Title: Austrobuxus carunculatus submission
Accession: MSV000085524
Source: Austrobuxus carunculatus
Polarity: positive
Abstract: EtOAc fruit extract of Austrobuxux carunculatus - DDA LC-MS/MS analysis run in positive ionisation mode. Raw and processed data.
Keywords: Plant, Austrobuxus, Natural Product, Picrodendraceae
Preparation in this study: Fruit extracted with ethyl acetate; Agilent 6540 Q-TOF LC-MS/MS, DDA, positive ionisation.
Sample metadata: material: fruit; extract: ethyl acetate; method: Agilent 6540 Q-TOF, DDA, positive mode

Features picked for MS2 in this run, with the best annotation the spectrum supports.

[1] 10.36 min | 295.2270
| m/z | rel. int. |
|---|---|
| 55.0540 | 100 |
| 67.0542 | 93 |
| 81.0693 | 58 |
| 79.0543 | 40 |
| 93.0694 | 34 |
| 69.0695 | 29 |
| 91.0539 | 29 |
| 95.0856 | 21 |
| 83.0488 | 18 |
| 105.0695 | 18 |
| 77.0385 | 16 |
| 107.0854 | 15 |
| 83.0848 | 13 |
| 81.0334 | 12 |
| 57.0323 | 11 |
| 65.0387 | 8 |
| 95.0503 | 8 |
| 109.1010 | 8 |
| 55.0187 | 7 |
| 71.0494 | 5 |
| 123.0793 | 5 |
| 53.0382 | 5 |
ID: Ion C18H31O3+, likely [M+H]+ of C18H30O3; structure open. Confidence 0.73.
Assigned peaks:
109.1010 C8H13+
107.0854 C8H11+
105.0695 C8H9+
95.0856 C7H11+
93.0694 C7H9+
91.0539 C7H7+
83.0848 C6H11+
83.0488 C5H7O+
81.0693 C6H9+
81.0334 C5H5O+
79.0543 C6H7+
77.0385 C6H5+
71.0494 C4H7O+
69.0695 C5H9+
67.0542 C5H7+
65.0387 C5H5+
55.0540 C4H7+
55.0187 C3H3O+
53.0382 C4H5+

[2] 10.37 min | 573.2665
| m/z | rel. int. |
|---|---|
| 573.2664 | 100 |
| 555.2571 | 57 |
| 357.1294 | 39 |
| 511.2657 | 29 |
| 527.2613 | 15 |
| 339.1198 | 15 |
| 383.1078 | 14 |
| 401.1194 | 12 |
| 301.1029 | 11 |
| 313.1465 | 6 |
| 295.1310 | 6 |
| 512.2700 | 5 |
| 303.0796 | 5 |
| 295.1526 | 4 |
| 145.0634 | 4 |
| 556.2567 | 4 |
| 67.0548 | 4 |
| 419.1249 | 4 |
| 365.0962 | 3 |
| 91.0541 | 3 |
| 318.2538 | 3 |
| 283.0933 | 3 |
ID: Ion C29H42NaO10+, likely [M+Na]+ of C29H42O10; structure open. Confidence 0.94.
Assigned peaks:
573.2664 C29H42NaO10+ precursor
555.2571 C29H40NaO9+ loss of H2O
527.2613 C28H40NaO8+ loss of CH2O2
511.2657 C28H40NaO7+ loss of CH2O3
401.1194 C19H22NaO8+
357.1294 C18H22NaO6+
339.1198 C18H20NaO5+
295.1526 C16H23O5+
295.1310 C17H20NaO3+
283.0933 C15H16NaO4+
91.0541 C7H7+
67.0548 C5H7+

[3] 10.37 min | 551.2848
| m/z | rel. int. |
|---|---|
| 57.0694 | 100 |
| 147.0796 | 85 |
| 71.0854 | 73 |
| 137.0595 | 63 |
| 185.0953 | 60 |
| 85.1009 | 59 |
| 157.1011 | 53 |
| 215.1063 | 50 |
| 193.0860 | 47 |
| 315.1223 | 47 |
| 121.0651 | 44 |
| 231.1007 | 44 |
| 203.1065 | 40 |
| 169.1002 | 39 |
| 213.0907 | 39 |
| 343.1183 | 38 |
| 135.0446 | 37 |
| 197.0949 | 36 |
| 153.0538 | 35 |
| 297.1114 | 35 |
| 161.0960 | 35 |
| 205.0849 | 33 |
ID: Ion C29H43O10+, likely [M+H]+ of C29H42O10; structure open. Confidence 0.93.
Assigned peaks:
315.1223 C18H19O5+
297.1114 C18H17O4+
231.1007 C14H15O3+
215.1063 C14H15O2+
213.0907 C14H13O2+
205.0849 C12H13O3+
203.1065 C13H15O2+
197.0949 C14H13O+
193.0860 C11H13O3+
185.0953 C13H13O+
169.1002 C13H13+
161.0960 C11H13O+
157.1011 C12H13+
153.0538 C8H9O3+
147.0796 C10H11O+
137.0595 C8H9O2+
135.0446 C8H7O2+
121.0651 C8H9O+
85.1009 C6H13+
71.0854 C5H11+
57.0694 C4H9+

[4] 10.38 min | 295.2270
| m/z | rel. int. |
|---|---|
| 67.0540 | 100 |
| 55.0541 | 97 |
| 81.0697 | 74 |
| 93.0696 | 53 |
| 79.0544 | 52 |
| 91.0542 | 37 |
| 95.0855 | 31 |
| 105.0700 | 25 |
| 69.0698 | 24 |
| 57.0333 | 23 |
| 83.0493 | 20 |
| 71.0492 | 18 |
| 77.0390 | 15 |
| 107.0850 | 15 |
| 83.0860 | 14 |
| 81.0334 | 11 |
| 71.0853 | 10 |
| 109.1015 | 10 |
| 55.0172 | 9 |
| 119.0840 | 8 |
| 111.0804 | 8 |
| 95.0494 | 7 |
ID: Ion C18H31O3+, likely [M+H]+ of C18H30O3; structure open. Confidence 0.73.
Assigned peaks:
111.0804 C7H11O+
109.1015 C8H13+
107.0850 C8H11+
105.0700 C8H9+
95.0855 C7H11+
95.0494 C6H7O+
93.0696 C7H9+
91.0542 C7H7+
83.0860 C6H11+
83.0493 C5H7O+
81.0697 C6H9+
81.0334 C5H5O+
79.0544 C6H7+
77.0390 C6H5+
71.0853 C5H11+
71.0492 C4H7O+
69.0698 C5H9+
67.0540 C5H7+
57.0333 C3H5O+
55.0541 C4H7+
55.0172 C3H3O+

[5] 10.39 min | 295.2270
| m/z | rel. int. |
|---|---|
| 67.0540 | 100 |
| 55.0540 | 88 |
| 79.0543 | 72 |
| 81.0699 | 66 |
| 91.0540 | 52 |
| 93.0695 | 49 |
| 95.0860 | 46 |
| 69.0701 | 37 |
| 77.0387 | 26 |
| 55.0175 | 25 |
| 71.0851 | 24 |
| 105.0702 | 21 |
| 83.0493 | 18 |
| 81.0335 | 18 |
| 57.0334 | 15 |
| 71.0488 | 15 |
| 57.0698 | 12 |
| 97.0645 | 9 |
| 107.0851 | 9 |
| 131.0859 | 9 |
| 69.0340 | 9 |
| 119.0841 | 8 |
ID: Ion C18H31O3+, likely [M+H]+ of C18H30O3; structure open. Confidence 0.73.
Assigned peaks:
131.0859 C10H11+
107.0851 C8H11+
105.0702 C8H9+
97.0645 C6H9O+
95.0860 C7H11+
93.0695 C7H9+
91.0540 C7H7+
83.0493 C5H7O+
81.0699 C6H9+
81.0335 C5H5O+
79.0543 C6H7+
77.0387 C6H5+
71.0851 C5H11+
71.0488 C4H7O+
69.0701 C5H9+
69.0340 C4H5O+
67.0540 C5H7+
57.0698 C4H9+
57.0334 C3H5O+
55.0540 C4H7+
55.0175 C3H3O+

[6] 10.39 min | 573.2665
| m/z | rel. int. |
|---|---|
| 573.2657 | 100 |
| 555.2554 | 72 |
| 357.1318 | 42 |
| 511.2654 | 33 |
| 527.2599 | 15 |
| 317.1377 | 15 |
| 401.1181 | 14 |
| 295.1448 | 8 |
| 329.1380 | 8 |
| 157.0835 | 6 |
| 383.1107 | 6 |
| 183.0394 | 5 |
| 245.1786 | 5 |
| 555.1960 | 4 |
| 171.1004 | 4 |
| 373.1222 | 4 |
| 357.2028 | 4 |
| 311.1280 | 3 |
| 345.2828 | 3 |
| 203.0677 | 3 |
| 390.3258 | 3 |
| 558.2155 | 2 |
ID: Ion C29H42NaO10+, likely [M+Na]+ of C29H42O10; structure open. Confidence 0.94.
Assigned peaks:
573.2657 C29H42NaO10+ precursor
555.2554 C29H40NaO9+ loss of H2O
527.2599 C28H40NaO8+ loss of CH2O2
511.2654 C28H40NaO7+ loss of CH2O3
383.1107 C19H20NaO7+
357.2028 C20H30NaO4+
329.1380 C19H21O5+
317.1377 C18H21O5+
311.1280 C19H19O4+
203.0677 C10H12NaO3+
157.0835 C6H14NaO3+

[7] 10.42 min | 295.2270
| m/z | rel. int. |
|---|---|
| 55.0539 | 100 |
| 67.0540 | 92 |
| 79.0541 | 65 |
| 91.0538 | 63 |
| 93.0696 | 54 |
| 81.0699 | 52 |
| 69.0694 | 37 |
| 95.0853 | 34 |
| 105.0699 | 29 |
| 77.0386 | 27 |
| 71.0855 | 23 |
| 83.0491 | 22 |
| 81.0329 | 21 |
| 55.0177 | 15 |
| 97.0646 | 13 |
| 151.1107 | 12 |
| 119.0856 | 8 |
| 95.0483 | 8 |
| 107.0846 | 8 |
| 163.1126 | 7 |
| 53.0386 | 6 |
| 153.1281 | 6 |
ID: Ion C18H31O3+, likely [M+H]+ of C18H30O3; structure open. Confidence 0.73.
Assigned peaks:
153.1281 C10H17O+
151.1107 C10H15O+
119.0856 C9H11+
107.0846 C8H11+
105.0699 C8H9+
97.0646 C6H9O+
95.0853 C7H11+
95.0483 C6H7O+
93.0696 C7H9+
91.0538 C7H7+
83.0491 C5H7O+
81.0699 C6H9+
81.0329 C5H5O+
79.0541 C6H7+
77.0386 C6H5+
71.0855 C5H11+
69.0694 C5H9+
67.0540 C5H7+
55.0539 C4H7+
55.0177 C3H3O+
53.0386 C4H5+

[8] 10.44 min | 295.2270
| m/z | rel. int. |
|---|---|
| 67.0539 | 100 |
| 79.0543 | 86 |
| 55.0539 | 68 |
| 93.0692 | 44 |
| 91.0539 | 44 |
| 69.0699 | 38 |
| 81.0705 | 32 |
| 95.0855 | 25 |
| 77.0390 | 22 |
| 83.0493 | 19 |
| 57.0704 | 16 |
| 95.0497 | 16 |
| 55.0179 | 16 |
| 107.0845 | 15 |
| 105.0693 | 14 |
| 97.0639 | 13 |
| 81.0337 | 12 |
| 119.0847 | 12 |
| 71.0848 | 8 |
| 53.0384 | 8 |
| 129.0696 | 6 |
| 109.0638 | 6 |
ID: Ion C18H31O3+, likely [M+H]+ of C18H30O3; structure open. Confidence 0.73.
Assigned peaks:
129.0696 C10H9+
119.0847 C9H11+
109.0638 C7H9O+
107.0845 C8H11+
105.0693 C8H9+
97.0639 C6H9O+
95.0855 C7H11+
95.0497 C6H7O+
93.0692 C7H9+
91.0539 C7H7+
83.0493 C5H7O+
81.0705 C6H9+
81.0337 C5H5O+
79.0543 C6H7+
77.0390 C6H5+
71.0848 C5H11+
69.0699 C5H9+
67.0539 C5H7+
57.0704 C4H9+
55.0539 C4H7+
55.0179 C3H3O+
53.0384 C4H5+

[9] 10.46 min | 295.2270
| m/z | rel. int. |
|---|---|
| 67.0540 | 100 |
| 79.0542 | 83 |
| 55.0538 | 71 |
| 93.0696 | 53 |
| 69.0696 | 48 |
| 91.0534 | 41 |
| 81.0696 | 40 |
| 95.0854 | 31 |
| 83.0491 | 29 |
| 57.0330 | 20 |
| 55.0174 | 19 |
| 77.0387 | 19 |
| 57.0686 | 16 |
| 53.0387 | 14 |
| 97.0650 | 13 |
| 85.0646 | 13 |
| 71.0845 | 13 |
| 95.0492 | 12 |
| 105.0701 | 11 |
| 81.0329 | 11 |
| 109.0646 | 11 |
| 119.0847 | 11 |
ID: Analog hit: Chaulmoogric Acid | O=C(O)CCCCCCCCCCCCC1C=CCC1 | [M+H]+ | delta +13.9793 | +O -H2. So [M+H]+ of C18H30O3. Most simply CH2 oxidized to a carbonyl, position undetermined. Treat the relationship as a lead only.
Assigned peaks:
119.0847 C9H11+
109.0646 C7H9O+
105.0701 C8H9+
97.0650 C6H9O+
95.0854 C7H11+
95.0492 C6H7O+
93.0696 C7H9+
91.0534 C7H7+
85.0646 C5H9O+
83.0491 C5H7O+
81.0696 C6H9+
81.0329 C5H5O+
79.0542 C6H7+
71.0845 C5H11+
69.0696 C5H9+
67.0540 C5H7+
57.0330 C3H5O+
55.0538 C4H7+
55.0174 C3H3O+
53.0387 C4H5+

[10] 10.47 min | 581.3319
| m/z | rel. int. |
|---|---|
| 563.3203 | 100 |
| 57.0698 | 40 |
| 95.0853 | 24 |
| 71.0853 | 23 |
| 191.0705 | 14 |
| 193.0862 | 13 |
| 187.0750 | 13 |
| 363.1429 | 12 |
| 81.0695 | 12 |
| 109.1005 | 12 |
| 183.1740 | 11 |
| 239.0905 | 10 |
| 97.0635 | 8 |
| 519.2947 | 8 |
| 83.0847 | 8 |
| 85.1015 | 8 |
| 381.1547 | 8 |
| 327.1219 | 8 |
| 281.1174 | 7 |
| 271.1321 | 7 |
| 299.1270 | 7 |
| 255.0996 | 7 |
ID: Ion formula C31H49O10+; adduct and structure open. Confidence 0.99.
Assigned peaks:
563.3203 C31H47O9+ loss of H2O
519.2947 C29H43O8+ loss of C2H6O2
381.1547 C19H25O8+
363.1429 C19H23O7+
299.1270 C18H19O4+
281.1174 C18H17O3+
271.1321 C17H19O3+
239.0905 C12H15O5+
193.0862 C11H13O3+
191.0705 C11H11O3+
187.0750 C12H11O2+
183.1740 C12H23O+
109.1005 C8H13+
95.0853 C7H11+
85.1015 C6H13+
83.0847 C6H11+
81.0695 C6H9+
71.0853 C5H11+
57.0698 C4H9+

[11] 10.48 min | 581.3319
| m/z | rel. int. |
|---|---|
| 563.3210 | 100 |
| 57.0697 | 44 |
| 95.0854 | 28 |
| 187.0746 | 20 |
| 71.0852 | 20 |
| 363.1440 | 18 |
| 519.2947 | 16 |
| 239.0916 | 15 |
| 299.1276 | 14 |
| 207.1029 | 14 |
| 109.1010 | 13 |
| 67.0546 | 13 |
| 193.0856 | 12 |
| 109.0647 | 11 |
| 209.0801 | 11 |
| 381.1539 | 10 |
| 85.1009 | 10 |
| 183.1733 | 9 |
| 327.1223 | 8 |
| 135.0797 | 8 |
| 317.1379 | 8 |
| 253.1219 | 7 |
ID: Ion formula C31H49O10+; adduct and structure open. Confidence 0.99.
Assigned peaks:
563.3210 C31H47O9+ loss of H2O
519.2947 C29H43O8+ loss of C2H6O2
381.1539 C19H25O8+
363.1440 C19H23O7+
317.1379 C18H21O5+
299.1276 C18H19O4+
253.1219 C17H17O2+
239.0916 C12H15O5+
209.0801 C11H13O4+
193.0856 C11H13O3+
187.0746 C12H11O2+
183.1733 C12H23O+
135.0797 C9H11O+
109.1010 C8H13+
109.0647 C7H9O+
95.0854 C7H11+
85.1009 C6H13+
71.0852 C5H11+
67.0546 C5H7+
57.0697 C4H9+

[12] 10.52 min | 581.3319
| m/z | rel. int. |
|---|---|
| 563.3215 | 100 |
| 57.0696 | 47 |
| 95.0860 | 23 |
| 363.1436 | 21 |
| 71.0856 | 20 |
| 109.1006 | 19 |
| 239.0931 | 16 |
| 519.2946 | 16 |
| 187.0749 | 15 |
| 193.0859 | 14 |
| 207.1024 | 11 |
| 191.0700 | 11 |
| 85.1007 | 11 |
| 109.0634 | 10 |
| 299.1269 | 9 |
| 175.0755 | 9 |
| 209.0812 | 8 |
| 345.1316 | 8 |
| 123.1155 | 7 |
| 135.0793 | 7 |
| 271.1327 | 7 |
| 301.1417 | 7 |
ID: Ion C31H49O10+, likely [M+H]+ of C31H48O10; structure open. Confidence 0.93.
Assigned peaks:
563.3215 C31H47O9+ loss of H2O
519.2946 C29H43O8+ loss of C2H6O2
363.1436 C19H23O7+
299.1269 C18H19O4+
271.1327 C17H19O3+
209.0812 C11H13O4+
193.0859 C11H13O3+
191.0700 C11H11O3+
187.0749 C12H11O2+
175.0755 C11H11O2+
109.1006 C8H13+
95.0860 C7H11+
85.1007 C6H13+
71.0856 C5H11+
57.0696 C4H9+

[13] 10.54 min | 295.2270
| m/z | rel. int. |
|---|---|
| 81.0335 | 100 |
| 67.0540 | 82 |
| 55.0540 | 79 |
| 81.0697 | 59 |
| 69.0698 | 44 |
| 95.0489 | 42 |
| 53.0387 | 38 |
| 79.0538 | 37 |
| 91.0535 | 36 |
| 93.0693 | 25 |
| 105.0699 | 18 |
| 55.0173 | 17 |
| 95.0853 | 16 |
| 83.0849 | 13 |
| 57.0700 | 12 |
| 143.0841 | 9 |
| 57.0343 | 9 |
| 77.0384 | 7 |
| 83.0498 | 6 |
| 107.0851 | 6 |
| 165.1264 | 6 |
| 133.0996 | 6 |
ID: Ion C18H31O3+, likely [M+H]+ of C18H30O3; structure open. Confidence 0.72.
Assigned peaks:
165.1264 C11H17O+
107.0851 C8H11+
105.0699 C8H9+
95.0853 C7H11+
95.0489 C6H7O+
93.0693 C7H9+
91.0535 C7H7+
83.0849 C6H11+
83.0498 C5H7O+
81.0697 C6H9+
81.0335 C5H5O+
79.0538 C6H7+
77.0384 C6H5+
69.0698 C5H9+
67.0540 C5H7+
57.0700 C4H9+
57.0343 C3H5O+
55.0540 C4H7+
55.0173 C3H3O+
53.0387 C4H5+

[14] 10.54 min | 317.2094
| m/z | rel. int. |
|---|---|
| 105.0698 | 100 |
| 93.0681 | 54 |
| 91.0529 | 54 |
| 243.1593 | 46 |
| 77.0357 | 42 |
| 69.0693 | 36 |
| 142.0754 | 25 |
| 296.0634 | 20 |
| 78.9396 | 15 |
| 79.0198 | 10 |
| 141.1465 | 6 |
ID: Ion formula C18H30NaO3+; adduct and structure open. This ion alone may not settle the call. Confidence 0.98.
Assigned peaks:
105.0698 C8H9+
69.0693 C5H9+

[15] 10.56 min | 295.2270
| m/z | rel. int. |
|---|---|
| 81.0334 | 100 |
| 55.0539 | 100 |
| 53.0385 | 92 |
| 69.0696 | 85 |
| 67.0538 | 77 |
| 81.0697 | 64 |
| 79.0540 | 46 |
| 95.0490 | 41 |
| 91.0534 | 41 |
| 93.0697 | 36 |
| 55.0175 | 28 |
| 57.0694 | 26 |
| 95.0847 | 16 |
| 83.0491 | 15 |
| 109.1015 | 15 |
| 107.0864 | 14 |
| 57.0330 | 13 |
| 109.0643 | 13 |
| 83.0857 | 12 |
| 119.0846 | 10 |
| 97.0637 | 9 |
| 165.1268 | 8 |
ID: Ion C18H31O3+, likely [M+H]+ of C18H30O3; structure open. Confidence 0.98.
Assigned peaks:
165.1268 C11H17O+
119.0846 C9H11+
109.1015 C8H13+
109.0643 C7H9O+
107.0864 C8H11+
95.0847 C7H11+
95.0490 C6H7O+
93.0697 C7H9+
91.0534 C7H7+
83.0857 C6H11+
83.0491 C5H7O+
81.0697 C6H9+
81.0334 C5H5O+
79.0540 C6H7+
69.0696 C5H9+
67.0538 C5H7+
57.0694 C4H9+
57.0330 C3H5O+
55.0539 C4H7+
55.0175 C3H3O+
53.0385 C4H5+

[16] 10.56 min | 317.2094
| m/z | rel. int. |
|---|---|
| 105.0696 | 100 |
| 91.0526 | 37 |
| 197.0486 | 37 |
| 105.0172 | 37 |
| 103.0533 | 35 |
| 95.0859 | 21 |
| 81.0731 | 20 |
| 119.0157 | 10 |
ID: Ion C18H30NaO3+, likely [M+Na]+ of C18H30O3; structure open. This ion alone may not settle the call. Confidence 0.91.
Assigned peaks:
105.0696 C8H9+
103.0533 C8H7+
95.0859 C7H11+

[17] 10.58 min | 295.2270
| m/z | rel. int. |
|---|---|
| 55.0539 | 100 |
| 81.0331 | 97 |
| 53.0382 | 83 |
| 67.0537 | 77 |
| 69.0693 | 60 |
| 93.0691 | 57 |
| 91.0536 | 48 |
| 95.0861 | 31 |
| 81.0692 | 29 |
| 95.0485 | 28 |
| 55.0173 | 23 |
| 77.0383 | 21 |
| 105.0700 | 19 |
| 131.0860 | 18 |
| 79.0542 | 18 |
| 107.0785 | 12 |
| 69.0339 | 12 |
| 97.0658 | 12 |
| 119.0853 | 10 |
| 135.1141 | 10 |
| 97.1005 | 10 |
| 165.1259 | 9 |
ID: Ion C18H31O3+, likely [M+H]+ of C18H30O3; structure open. Confidence 0.96.
Assigned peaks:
131.0860 C10H11+
119.0853 C9H11+
105.0700 C8H9+
97.1005 C7H13+
95.0861 C7H11+
95.0485 C6H7O+
93.0691 C7H9+
91.0536 C7H7+
81.0692 C6H9+
81.0331 C5H5O+
79.0542 C6H7+
77.0383 C6H5+
69.0693 C5H9+
69.0339 C4H5O+
67.0537 C5H7+
55.0539 C4H7+
55.0173 C3H3O+
53.0382 C4H5+

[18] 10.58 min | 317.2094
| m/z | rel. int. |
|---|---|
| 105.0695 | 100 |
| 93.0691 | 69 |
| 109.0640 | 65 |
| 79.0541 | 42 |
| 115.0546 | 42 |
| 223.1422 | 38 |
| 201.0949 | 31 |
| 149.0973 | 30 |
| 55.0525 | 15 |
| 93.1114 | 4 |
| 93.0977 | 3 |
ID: Ion C18H30NaO3+, likely [M+Na]+ of C18H30O3; structure open. This ion alone may not settle the call. Confidence 0.90.
Assigned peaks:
115.0546 C9H7+
109.0640 C7H9O+
105.0695 C8H9+
93.0691 C7H9+
79.0541 C6H7+

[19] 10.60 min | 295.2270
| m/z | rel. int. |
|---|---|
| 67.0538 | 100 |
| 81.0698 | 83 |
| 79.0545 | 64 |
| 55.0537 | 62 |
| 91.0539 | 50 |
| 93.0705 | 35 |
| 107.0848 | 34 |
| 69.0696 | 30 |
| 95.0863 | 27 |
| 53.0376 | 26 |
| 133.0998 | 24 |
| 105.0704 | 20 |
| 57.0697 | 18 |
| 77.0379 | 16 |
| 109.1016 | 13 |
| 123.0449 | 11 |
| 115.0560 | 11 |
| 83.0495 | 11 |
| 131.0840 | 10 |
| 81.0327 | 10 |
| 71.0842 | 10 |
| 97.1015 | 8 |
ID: Ion C18H31O3+, likely [M+H]+ of C18H30O3; structure open. Confidence 0.73.
Assigned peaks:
123.0449 C7H7O2+
109.1016 C8H13+
107.0848 C8H11+
105.0704 C8H9+
97.1015 C7H13+
95.0863 C7H11+
93.0705 C7H9+
91.0539 C7H7+
83.0495 C5H7O+
81.0698 C6H9+
81.0327 C5H5O+
79.0545 C6H7+
77.0379 C6H5+
69.0696 C5H9+
67.0538 C5H7+
57.0697 C4H9+
55.0537 C4H7+
53.0376 C4H5+

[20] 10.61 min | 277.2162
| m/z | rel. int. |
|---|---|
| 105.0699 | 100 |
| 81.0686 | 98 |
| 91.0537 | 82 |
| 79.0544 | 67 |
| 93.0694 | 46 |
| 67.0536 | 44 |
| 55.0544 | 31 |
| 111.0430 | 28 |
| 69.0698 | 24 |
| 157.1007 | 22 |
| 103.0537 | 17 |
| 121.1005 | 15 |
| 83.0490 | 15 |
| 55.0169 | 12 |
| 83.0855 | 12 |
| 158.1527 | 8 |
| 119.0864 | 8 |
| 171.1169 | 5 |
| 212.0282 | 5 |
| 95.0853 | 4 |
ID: Ion formula C18H29O2+; adduct and structure open. Likely class: Fatty Acyls. Confidence 1.00.
Assigned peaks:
121.1005 C9H13+
111.0430 C6H7O2+
105.0699 C8H9+
103.0537 C8H7+
95.0853 C7H11+
93.0694 C7H9+
91.0537 C7H7+
83.0855 C6H11+
83.0490 C5H7O+
79.0544 C6H7+
69.0698 C5H9+
67.0536 C5H7+
55.0544 C4H7+
55.0169 C3H3O+

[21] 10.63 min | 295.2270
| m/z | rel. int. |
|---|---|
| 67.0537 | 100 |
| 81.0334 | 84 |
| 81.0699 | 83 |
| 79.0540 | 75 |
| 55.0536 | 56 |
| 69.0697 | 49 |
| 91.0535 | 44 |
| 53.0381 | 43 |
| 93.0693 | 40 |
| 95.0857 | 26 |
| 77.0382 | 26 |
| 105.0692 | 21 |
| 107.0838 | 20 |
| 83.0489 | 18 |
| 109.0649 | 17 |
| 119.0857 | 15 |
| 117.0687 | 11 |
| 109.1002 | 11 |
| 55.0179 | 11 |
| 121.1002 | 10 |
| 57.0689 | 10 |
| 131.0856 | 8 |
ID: Ion C18H31O3+, likely [M+H]+ of C18H30O3; structure open. Confidence 0.97.
Assigned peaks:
131.0856 C10H11+
121.1002 C9H13+
119.0857 C9H11+
109.1002 C8H13+
109.0649 C7H9O+
105.0692 C8H9+
95.0857 C7H11+
93.0693 C7H9+
91.0535 C7H7+
83.0489 C5H7O+
81.0699 C6H9+
81.0334 C5H5O+
79.0540 C6H7+
77.0382 C6H5+
69.0697 C5H9+
67.0537 C5H7+
57.0689 C4H9+
55.0536 C4H7+
55.0179 C3H3O+
53.0381 C4H5+

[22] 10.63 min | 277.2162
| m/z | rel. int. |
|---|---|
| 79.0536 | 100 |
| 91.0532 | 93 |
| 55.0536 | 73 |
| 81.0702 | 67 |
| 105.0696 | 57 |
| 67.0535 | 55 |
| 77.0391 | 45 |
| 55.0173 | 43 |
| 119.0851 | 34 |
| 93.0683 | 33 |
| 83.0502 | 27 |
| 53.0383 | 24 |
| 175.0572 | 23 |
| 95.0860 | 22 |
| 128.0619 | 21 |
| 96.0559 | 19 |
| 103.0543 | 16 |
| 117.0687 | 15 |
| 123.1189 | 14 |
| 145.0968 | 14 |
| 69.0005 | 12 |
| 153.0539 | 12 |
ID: Ion formula C18H29O2+; adduct and structure open. Confidence 1.00.
Assigned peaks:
128.0619 C10H8+•
119.0851 C9H11+
105.0696 C8H9+
103.0543 C8H7+
95.0860 C7H11+
91.0532 C7H7+
81.0702 C6H9+
79.0536 C6H7+
77.0391 C6H5+
67.0535 C5H7+
55.0536 C4H7+
55.0173 C3H3O+
53.0383 C4H5+

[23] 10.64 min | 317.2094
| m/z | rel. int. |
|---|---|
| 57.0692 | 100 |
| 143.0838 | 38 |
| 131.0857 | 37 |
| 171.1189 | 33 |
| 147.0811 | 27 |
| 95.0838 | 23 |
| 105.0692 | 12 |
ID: Ion C18H30NaO3+, likely [M+Na]+ of C18H30O3; structure open. This ion alone may not settle the call. Confidence 0.91.
Assigned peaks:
147.0811 C10H11O+
131.0857 C10H11+
105.0692 C8H9+
57.0692 C4H9+

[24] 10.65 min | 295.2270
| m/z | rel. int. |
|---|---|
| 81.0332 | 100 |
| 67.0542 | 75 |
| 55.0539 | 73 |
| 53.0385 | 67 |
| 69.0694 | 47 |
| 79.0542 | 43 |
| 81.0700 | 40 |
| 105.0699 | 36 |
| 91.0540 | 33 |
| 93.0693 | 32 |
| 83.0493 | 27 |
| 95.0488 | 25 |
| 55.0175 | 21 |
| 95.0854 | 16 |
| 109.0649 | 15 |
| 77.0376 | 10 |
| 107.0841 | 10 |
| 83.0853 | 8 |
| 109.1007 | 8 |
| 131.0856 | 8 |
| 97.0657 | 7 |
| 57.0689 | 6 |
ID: Ion C18H31O3+, likely [M+H]+ of C18H30O3; structure open. Confidence 0.98.
Assigned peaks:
131.0856 C10H11+
109.1007 C8H13+
109.0649 C7H9O+
105.0699 C8H9+
95.0854 C7H11+
95.0488 C6H7O+
93.0693 C7H9+
91.0540 C7H7+
83.0853 C6H11+
83.0493 C5H7O+
81.0700 C6H9+
81.0332 C5H5O+
79.0542 C6H7+
77.0376 C6H5+
69.0694 C5H9+
67.0542 C5H7+
57.0689 C4H9+
55.0539 C4H7+
55.0175 C3H3O+
53.0385 C4H5+

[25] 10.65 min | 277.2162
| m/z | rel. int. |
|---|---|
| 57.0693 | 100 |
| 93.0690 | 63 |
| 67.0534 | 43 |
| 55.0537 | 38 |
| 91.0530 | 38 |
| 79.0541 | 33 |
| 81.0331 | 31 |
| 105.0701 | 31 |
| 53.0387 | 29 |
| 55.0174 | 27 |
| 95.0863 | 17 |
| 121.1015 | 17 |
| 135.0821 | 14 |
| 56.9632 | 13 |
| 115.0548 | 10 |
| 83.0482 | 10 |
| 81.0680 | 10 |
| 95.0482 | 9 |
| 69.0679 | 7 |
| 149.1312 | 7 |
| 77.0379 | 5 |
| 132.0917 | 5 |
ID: Ion formula C18H29O2+; adduct and structure open. Confidence 1.00.
Assigned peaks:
121.1015 C9H13+
115.0548 C9H7+
105.0701 C8H9+
95.0863 C7H11+
95.0482 C6H7O+
93.0690 C7H9+
83.0482 C5H7O+
81.0331 C5H5O+
79.0541 C6H7+
77.0379 C6H5+
67.0534 C5H7+
57.0693 C4H9+
55.0537 C4H7+
55.0174 C3H3O+
53.0387 C4H5+
